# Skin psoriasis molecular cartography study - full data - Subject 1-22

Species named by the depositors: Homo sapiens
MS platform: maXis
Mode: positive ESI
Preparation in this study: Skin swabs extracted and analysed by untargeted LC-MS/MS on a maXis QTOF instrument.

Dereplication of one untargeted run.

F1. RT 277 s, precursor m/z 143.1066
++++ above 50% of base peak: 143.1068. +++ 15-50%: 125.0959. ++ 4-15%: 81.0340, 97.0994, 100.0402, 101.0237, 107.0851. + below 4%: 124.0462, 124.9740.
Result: C8H15O2+; most likely C8H14O2 as [M+H]+. No structure assigned. Confidence 0.92.
Peak assignments: 81.0340: C5H5O+ (loss of C3H10O); 107.0851: C8H11+ (loss of 2 H2O); 125.0959: C8H13O+ (loss of H2O); 143.1068: precursor
Possible structures for C8H14O2 [M+H]+ (probability): gamma-Octanolactone, CCCCC1CCC(=O)O1: 0.23; not listed: 0.77

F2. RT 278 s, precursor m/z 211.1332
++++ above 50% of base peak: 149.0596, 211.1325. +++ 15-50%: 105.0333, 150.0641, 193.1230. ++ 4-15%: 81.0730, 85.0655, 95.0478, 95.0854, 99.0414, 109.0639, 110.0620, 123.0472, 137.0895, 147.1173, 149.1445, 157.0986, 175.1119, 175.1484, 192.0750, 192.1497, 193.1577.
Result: The ion is C12H19O3+. Confidence 0.98.
Peak assignments: 85.0655: C5H9O+; 95.0854: C7H11+; 105.0333: C7H5O+; 109.0639: C7H9O+; 147.1173: C11H15+ (loss of CH2O2 + H2O); 149.0596: C9H9O2+ (loss of C3H10O); 175.1119: C12H15O+ (loss of 2 H2O); 193.1230: C12H17O2+ (loss of H2O); 211.1325: precursor

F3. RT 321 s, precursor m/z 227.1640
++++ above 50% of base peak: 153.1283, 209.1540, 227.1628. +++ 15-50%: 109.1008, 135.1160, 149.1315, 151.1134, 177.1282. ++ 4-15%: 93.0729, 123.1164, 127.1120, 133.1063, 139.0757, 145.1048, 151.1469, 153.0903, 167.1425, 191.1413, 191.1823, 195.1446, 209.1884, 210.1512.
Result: The ion is C13H23O3+. Confidence 1.00.
Peak assignments: 109.1008: C8H13+; 123.1164: C9H15+; 127.1120: C8H15O+; 135.1160: C10H15+ (loss of C3H8O3); 139.0757: C8H11O2+ (loss of C5H12O); 149.1315: C11H17+ (loss of C2H6O3); 153.0903: C9H13O2+ (loss of C4H10O); 153.1283: C10H17O+ (loss of C3H6O2); 167.1425: C11H19O+ (loss of C2H4O2); 177.1282: C12H17O+ (loss of CH6O2); 209.1540: C13H21O2+ (loss of H2O); 227.1628: precursor

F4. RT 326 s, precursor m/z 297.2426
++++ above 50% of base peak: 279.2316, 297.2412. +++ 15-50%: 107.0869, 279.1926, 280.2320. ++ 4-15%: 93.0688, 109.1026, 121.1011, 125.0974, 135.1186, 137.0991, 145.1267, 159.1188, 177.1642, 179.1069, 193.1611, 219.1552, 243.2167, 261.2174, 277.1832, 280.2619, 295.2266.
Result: The ion is C18H33O3+. Confidence 0.99.
Peak assignments: 93.0688: C7H9+; 107.0869: C8H11+; 109.1026: C8H13+; 121.1011: C9H13+; 125.0974: C8H13O+; 177.1642: C13H21+; 279.2316: C18H31O2+ (loss of H2O); 297.2412: precursor

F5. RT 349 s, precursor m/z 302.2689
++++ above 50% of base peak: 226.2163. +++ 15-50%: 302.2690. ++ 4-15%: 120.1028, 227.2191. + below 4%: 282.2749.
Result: C17H36NO3+; most likely C17H35NO3 as [M+H]+. No structure assigned. Confidence 0.99.
Peak assignments: 120.1028: C5H14NO2+; 226.2163: C14H28NO+ (loss of C3H8O2); 302.2690: precursor
